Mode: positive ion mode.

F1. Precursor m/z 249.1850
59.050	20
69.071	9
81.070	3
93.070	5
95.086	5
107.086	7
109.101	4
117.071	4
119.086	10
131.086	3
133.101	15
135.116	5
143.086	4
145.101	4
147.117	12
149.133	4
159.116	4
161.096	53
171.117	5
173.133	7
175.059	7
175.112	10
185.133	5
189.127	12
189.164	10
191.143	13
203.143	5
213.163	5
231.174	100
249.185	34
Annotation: C16H25O2+; most likely C16H24O2 as [M+H]+. No structure assigned. Estimated probability 0.82. Eluted at 503 s.
Peaks:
- 59.050: C3H7O+ (C13H18O lost)
- 69.071: C5H9+ (C11H16O2 lost)
- 93.070: C7H9+ (C9H16O2 lost)
- 95.086: C7H11+ (C9H14O2 lost)
- 107.086: C8H11+ (C8H14O2 lost)
- 117.071: C9H9+ (C7H16O2 lost)
- 119.086: C9H11+ (C7H14O2 lost)
- 133.101: C10H13+ (C6H12O2 lost)
- 135.116: C10H15+ (C6H10O2 lost)
- 145.101: C11H13+ (C5H12O2 lost)
- 147.117: C11H15+ (C5H10O2 lost)
- 161.096: C11H13O+ (C5H12O lost)
- 171.117: C13H15+ (C3H10O2 lost)
- 173.133: C13H17+ (C3H8O2 lost)
- 175.112: C12H15O+ (C4H10O lost)
- 185.133: C14H17+ (C2H8O2 lost)
- 189.127: C13H17O+ (C3H8O lost)
- 189.164: C14H21+ (C2H4O2 lost)
- 191.143: C13H19O+ (C3H6O lost)
- 203.143: C14H19O+ (C2H6O lost)
- 231.174: C16H23O+ (H2O lost)
- 249.185: C16H25O2+ precursor

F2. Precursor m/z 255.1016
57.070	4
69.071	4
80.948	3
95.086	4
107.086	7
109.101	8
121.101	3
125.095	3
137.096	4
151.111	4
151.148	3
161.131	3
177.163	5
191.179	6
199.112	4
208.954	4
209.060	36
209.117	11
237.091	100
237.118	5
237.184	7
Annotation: C16H15O3+; most likely C16H14O3 as [M+H]+. No structure assigned. Estimated probability 0.92. Eluted at 513 s.
Peaks:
- 107.086: C8H11+ (C8H4O3 lost)
- 209.060: C14H9O2+ (C2H6O lost)
- 237.091: C16H13O2+ (H2O lost)

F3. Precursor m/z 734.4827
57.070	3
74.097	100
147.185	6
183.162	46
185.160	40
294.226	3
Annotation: Unknown. Eluted at 504 s.

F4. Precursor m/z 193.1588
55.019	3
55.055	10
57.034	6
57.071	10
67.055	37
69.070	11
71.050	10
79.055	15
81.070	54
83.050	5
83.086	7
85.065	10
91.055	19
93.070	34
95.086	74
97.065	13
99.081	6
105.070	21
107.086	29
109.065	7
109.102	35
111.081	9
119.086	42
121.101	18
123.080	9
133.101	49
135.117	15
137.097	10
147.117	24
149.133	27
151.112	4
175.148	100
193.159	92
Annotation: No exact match. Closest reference: 12-Hydroxy lauric acid, O=C(O)CCCCCCCCCCCO ([M+H-2H2O]+ 181.1587), shifted by +12.0000 (+C). Ion formula C13H21O+. Eluted at 522 s.
Peaks:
- 55.019: C3H3O+ (C10H18 lost)
- 55.055: C4H7+ (C9H14O lost)
- 57.034: C3H5O+ (C10H16 lost)
- 57.071: C4H9+ (C9H12O lost)
- 67.055: C5H7+ (C8H14O lost)
- 69.070: C5H9+ (C8H12O lost)
- 71.050: C4H7O+ (C9H14 lost)
- 79.055: C6H7+ (C7H14O lost)
- 81.070: C6H9+ (C7H12O lost)
- 83.050: C5H7O+ (C8H14 lost)
- 83.086: C6H11+ (C7H10O lost)
- 85.065: C5H9O+ (C8H12 lost)
- 91.055: C7H7+ (C6H14O lost)
- 93.070: C7H9+ (C6H12O lost)
- 95.086: C7H11+ (C6H10O lost)
- 97.065: C6H9O+ (C7H12 lost)
- 99.081: C6H11O+ (C7H10 lost)
- 105.070: C8H9+ (C5H12O lost)
- 107.086: C8H11+ (C5H10O lost)
- 109.065: C7H9O+ (C6H12 lost)
- 109.102: C8H13+ (C5H8O lost)
- 111.081: C7H11O+ (C6H10 lost)
- 119.086: C9H11+ (C4H10O lost)
- 121.101: C9H13+ (C4H8O lost)
- 123.080: C8H11O+ (C5H10 lost)
- 133.101: C10H13+ (C3H8O lost)
- 135.117: C10H15+ (C3H6O lost)
- 137.097: C9H13O+ (C4H8 lost)
- 147.117: C11H15+ (C2H6O lost)
- 149.133: C11H17+ (C2H4O lost)
- 151.112: C10H15O+ (C3H6 lost)
- 175.148: C13H19+ (H2O lost)
- 193.159: C13H21O+ precursor

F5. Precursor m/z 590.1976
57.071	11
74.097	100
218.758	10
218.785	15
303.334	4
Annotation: Not annotated. Eluted at 512 s.

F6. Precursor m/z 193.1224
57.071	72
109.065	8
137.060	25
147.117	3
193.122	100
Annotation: C12H17O2+; most likely C12H16O2 as [M+H]+. No structure assigned. Likely class: Benzene and substituted derivatives. Estimated probability 0.96. Eluted at 517 s.
Peaks:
- 57.071: C4H9+ (C8H8O2 lost)
- 109.065: C7H9O+ (C5H8O lost)
- 137.060: C8H9O2+ (C4H8 lost)
- 193.122: C12H17O2+ precursor
Ranked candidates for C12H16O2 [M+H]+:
- 3-tert-butyl-4-methoxybenzaldehyde, COc1ccc(C=O)cc1C(C)(C)C, p=10%
- 5-tert-butyl-2-methoxybenzaldehyde, COc1ccc(C(C)(C)C)cc1C=O, p=5%
- something else, p=85%

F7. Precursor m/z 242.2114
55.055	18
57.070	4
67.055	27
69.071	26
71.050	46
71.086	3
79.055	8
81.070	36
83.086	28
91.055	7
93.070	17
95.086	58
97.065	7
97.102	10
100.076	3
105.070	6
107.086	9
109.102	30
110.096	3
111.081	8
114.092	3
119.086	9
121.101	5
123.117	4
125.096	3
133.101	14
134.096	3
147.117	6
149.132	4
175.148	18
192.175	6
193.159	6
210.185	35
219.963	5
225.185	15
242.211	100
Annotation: Composition C14H28NO2+; not identified further. Estimated probability 1.00. Eluted at 522 s.
Peaks:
- 55.055: C4H7+ (C10H21NO2 lost)
- 57.070: C4H9+ (C10H19NO2 lost)
- 67.055: C5H7+ (C9H21NO2 lost)
- 69.071: C5H9+ (C9H19NO2 lost)
- 71.050: C4H7O+ (C10H21NO lost)
- 71.086: C5H11+ (C9H17NO2 lost)
- 79.055: C6H7+ (C8H21NO2 lost)
- 81.070: C6H9+ (C8H19NO2 lost)
- 83.086: C6H11+ (C8H17NO2 lost)
- 91.055: C7H7+ (C7H21NO2 lost)
- 93.070: C7H9+ (C7H19NO2 lost)
- 95.086: C7H11+ (C7H17NO2 lost)
- 97.065: C6H9O+ (C8H19NO lost)
- 97.102: C7H13+ (C7H15NO2 lost)
- 100.076: C5H10NO+ (C9H18O lost)
- 105.070: C8H9+ (C6H19NO2 lost)
- 107.086: C8H11+ (C6H17NO2 lost)
- 109.102: C8H13+ (C6H15NO2 lost)
- 110.096: C7H12N+ (C7H16O2 lost)
- 111.081: C7H11O+ (C7H17NO lost)
- 114.092: C6H12NO+ (C8H16O lost)
- 119.086: C9H11+ (C5H17NO2 lost)
- 121.101: C9H13+ (C5H15NO2 lost)
- 123.117: C9H15+ (C5H13NO2 lost)
- 125.096: C8H13O+ (C6H15NO lost)
- 133.101: C10H13+ (C4H15NO2 lost)
- 147.117: C11H15+ (C3H13NO2 lost)
- 149.132: C11H17+ (C3H11NO2 lost)
- 175.148: C13H19+ (CH9NO2 lost)
- 192.175: C13H22N+ (CH6O2 lost)
- 193.159: C13H21O+ (CH7NO lost)
- 210.185: C13H24NO+ (CH4O lost)
- 225.185: C14H25O2+ (NH3 lost)
- 242.211: C14H28NO2+ precursor

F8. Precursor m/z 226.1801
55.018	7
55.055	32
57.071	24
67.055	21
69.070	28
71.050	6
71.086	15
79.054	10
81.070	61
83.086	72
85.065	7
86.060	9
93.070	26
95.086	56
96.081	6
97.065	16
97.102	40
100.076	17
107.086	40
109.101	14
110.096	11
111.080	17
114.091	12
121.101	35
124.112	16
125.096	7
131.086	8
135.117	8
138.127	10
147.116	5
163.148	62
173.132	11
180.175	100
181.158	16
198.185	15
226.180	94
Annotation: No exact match. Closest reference: FA 13:1;O2 ([M+H-H2O]+ 227.1642), shifted by -0.9840 (+HN -O). Ion formula C13H24NO2+. Suggests O replaced by NH (such as acid to amide). The link is tentative. Eluted at 507 s.
Peaks:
- 55.018: C3H3O+ (C10H21NO lost)
- 55.055: C4H7+ (C9H17NO2 lost)
- 57.071: C4H9+ (C9H15NO2 lost)
- 67.055: C5H7+ (C8H17NO2 lost)
- 69.070: C5H9+ (C8H15NO2 lost)
- 71.050: C4H7O+ (C9H17NO lost)
- 71.086: C5H11+ (C8H13NO2 lost)
- 79.054: C6H7+ (C7H17NO2 lost)
- 81.070: C6H9+ (C7H15NO2 lost)
- 83.086: C6H11+ (C7H13NO2 lost)
- 85.065: C5H9O+ (C8H15NO lost)
- 93.070: C7H9+ (C6H15NO2 lost)
- 95.086: C7H11+ (C6H13NO2 lost)
- 96.081: C6H10N+ (C7H14O2 lost)
- 97.065: C6H9O+ (C7H15NO lost)
- 97.102: C7H13+ (C6H11NO2 lost)
- 100.076: C5H10NO+ (C8H14O lost)
- 107.086: C8H11+ (C5H13NO2 lost)
- 109.101: C8H13+ (C5H11NO2 lost)
- 110.096: C7H12N+ (C6H12O2 lost)
- 111.080: C7H11O+ (C6H13NO lost)
- 114.091: C6H12NO+ (C7H12O lost)
- 121.101: C9H13+ (C4H11NO2 lost)
- 124.112: C8H14N+ (C5H10O2 lost)
- 125.096: C8H13O+ (C5H11NO lost)
- 135.117: C10H15+ (C3H9NO2 lost)
- 163.148: C12H19+ (CH5NO2 lost)
- 180.175: C12H22N+ (CH2O2 lost)
- 226.180: C13H24NO2+ precursor

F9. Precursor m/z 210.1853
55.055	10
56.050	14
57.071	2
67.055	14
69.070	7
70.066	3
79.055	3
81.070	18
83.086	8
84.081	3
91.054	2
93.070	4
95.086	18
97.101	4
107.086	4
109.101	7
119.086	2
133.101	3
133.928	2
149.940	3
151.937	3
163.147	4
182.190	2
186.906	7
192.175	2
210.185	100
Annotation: Composition C13H24NO+; not identified further. Estimated probability 0.99. Eluted at 505 s.
Peaks:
- 55.055: C4H7+ (C9H17NO lost)
- 56.050: C3H6N+ (C10H18O lost)
- 57.071: C4H9+ (C9H15NO lost)
- 67.055: C5H7+ (C8H17NO lost)
- 69.070: C5H9+ (C8H15NO lost)
- 70.066: C4H8N+ (C9H16O lost)
- 79.055: C6H7+ (C7H17NO lost)
- 81.070: C6H9+ (C7H15NO lost)
- 83.086: C6H11+ (C7H13NO lost)
- 84.081: C5H10N+ (C8H14O lost)
- 91.054: C7H7+ (C6H17NO lost)
- 93.070: C7H9+ (C6H15NO lost)
- 95.086: C7H11+ (C6H13NO lost)
- 97.101: C7H13+ (C6H11NO lost)
- 107.086: C8H11+ (C5H13NO lost)
- 109.101: C8H13+ (C5H11NO lost)
- 133.101: C10H13+ (C3H11NO lost)
- 192.175: C13H22N+ (H2O lost)
- 210.185: C13H24NO+ precursor
Ranked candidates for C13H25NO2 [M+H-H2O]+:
- 13-aminotridec-8-enoic acid, NCCCCC=CCCCCCCC(=O)O, p=10%
- something else, p=90%

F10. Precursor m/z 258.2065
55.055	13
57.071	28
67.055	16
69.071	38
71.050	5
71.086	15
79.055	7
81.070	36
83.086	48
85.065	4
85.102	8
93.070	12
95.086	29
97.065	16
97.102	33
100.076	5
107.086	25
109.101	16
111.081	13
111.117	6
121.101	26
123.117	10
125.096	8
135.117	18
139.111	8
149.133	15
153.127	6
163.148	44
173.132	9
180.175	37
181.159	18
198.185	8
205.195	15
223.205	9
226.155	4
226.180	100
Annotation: C14H28NO3+; most likely C14H27NO3 as [M+H]+. No structure assigned. Estimated probability 0.95. Eluted at 508 s.
Peaks:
- 55.055: C4H7+
- 57.071: C4H9+
- 67.055: C5H7+ (C9H21NO3 lost)
- 69.071: C5H9+ (C9H19NO3 lost)
- 71.050: C4H7O+ (C10H21NO2 lost)
- 71.086: C5H11+ (C9H17NO3 lost)
- 79.055: C6H7+ (C8H21NO3 lost)
- 81.070: C6H9+ (C8H19NO3 lost)
- 83.086: C6H11+ (C8H17NO3 lost)
- 85.065: C5H9O+ (C9H19NO2 lost)
- 85.102: C6H13+ (C8H15NO3 lost)
- 93.070: C7H9+ (C7H19NO3 lost)
- 95.086: C7H11+ (C7H17NO3 lost)
- 97.065: C6H9O+ (C8H19NO2 lost)
- 97.102: C7H13+ (C7H15NO3 lost)
- 100.076: C5H10NO+ (C9H18O2 lost)
- 107.086: C8H11+ (C6H17NO3 lost)
- 109.101: C8H13+ (C6H15NO3 lost)
- 111.081: C7H11O+ (C7H17NO2 lost)
- 111.117: C8H15+ (C6H13NO3 lost)
- 121.101: C9H13+ (C5H15NO3 lost)
- 123.117: C9H15+ (C5H13NO3 lost)
- 125.096: C8H13O+ (C6H15NO2 lost)
- 135.117: C10H15+ (C4H13NO3 lost)
- 139.111: C9H15O+ (C5H13NO2 lost)
- 149.133: C11H17+ (C3H11NO3 lost)
- 153.127: C10H17O+ (C4H11NO2 lost)
- 163.148: C12H19+ (C2H9NO3 lost)
- 173.132: C13H17+ (CH11NO3 lost)
- 180.175: C12H22N+ (C2H6O3 lost)
- 181.159: C12H21O+ (C2H7NO2 lost)
- 198.185: C12H24NO+ (C2H4O2 lost)
- 226.180: C13H24NO2+ (CH4O lost)

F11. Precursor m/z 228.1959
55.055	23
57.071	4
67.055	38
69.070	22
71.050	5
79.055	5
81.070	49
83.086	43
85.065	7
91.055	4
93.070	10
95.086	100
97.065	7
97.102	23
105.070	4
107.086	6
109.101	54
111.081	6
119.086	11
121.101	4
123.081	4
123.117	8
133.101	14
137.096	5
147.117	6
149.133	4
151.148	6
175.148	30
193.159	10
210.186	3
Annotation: Composition C13H26NO2+; not identified further. Likely class: Fatty Acyls. Estimated probability 1.00. Eluted at 521 s.
Peaks:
- 55.055: C4H7+ (C9H19NO2 lost)
- 57.071: C4H9+ (C9H17NO2 lost)
- 67.055: C5H7+ (C8H19NO2 lost)
- 69.070: C5H9+ (C8H17NO2 lost)
- 71.050: C4H7O+ (C9H19NO lost)
- 79.055: C6H7+ (C7H19NO2 lost)
- 81.070: C6H9+ (C7H17NO2 lost)
- 83.086: C6H11+ (C7H15NO2 lost)
- 85.065: C5H9O+ (C8H17NO lost)
- 93.070: C7H9+ (C6H17NO2 lost)
- 95.086: C7H11+ (C6H15NO2 lost)
- 97.065: C6H9O+ (C7H17NO lost)
- 97.102: C7H13+ (C6H13NO2 lost)
- 105.070: C8H9+ (C5H17NO2 lost)
- 107.086: C8H11+ (C5H15NO2 lost)
- 109.101: C8H13+ (C5H13NO2 lost)
- 111.081: C7H11O+ (C6H15NO lost)
- 119.086: C9H11+ (C4H15NO2 lost)
- 121.101: C9H13+ (C4H13NO2 lost)
- 123.117: C9H15+ (C4H11NO2 lost)
- 133.101: C10H13+ (C3H13NO2 lost)
- 147.117: C11H15+ (C2H11NO2 lost)
- 151.148: C11H19+ (C2H7NO2 lost)
- 175.148: C13H19+ (2 H2O + NH3 lost)
- 193.159: C13H21O+ (H2O + NH3 lost)

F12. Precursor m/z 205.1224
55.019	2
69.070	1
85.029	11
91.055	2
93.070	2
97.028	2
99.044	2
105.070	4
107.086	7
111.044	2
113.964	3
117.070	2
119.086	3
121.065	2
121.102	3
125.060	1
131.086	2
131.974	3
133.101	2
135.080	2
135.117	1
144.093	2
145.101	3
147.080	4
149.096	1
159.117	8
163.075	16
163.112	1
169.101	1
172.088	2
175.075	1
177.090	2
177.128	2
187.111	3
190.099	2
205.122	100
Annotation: Composition C13H17O2+; not identified further. Estimated probability 1.00. Eluted at 510 s.
Peaks:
- 55.019: C3H3O+ (C10H14O lost)
- 69.070: C5H9+ (C8H8O2 lost)
- 85.029: C4H5O2+ (C9H12 lost)
- 91.055: C7H7+ (C6H10O2 lost)
- 93.070: C7H9+ (C6H8O2 lost)
- 97.028: C5H5O2+ (C8H12 lost)
- 99.044: C5H7O2+ (C8H10 lost)
- 105.070: C8H9+ (C5H8O2 lost)
- 107.086: C8H11+ (C5H6O2 lost)
- 111.044: C6H7O2+ (C7H10 lost)
- 117.070: C9H9+ (C4H8O2 lost)
- 119.086: C9H11+ (C4H6O2 lost)
- 121.065: C8H9O+ (C5H8O lost)
- 121.102: C9H13+ (C4H4O2 lost)
- 125.060: C7H9O2+ (C6H8 lost)
- 131.086: C10H11+ (C3H6O2 lost)
- 133.101: C10H13+ (C3H4O2 lost)
- 135.080: C9H11O+ (C4H6O lost)
- 135.117: C10H15+ (C3H2O2 lost)
- 145.101: C11H13+ (C2H4O2 lost)
- 147.080: C10H11O+ (C3H6O lost)
- 149.096: C10H13O+ (C3H4O lost)
- 159.117: C12H15+ (CH2O2 lost)
- 163.075: C10H11O2+ (C3H6 lost)
- 163.112: C11H15O+ (C2H2O lost)
- 169.101: C13H13+ (2 H2O lost)
- 175.075: C11H11O2+ (C2H6 lost)
- 177.090: C11H13O2+ (C2H4 lost)
- 177.128: C12H17O+ (CO lost)
- 187.111: C13H15O+ (H2O lost)
- 190.099: C12H14O2+•
- 205.122: C13H17O2+ precursor

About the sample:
Source given for the study: environmental samples
Acquired on: Q Exactive
Sample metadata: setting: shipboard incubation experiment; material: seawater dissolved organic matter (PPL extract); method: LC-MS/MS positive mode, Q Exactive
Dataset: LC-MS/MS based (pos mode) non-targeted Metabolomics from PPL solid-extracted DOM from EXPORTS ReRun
Keywords: dom, EXPORTS, Marine Metabolomics
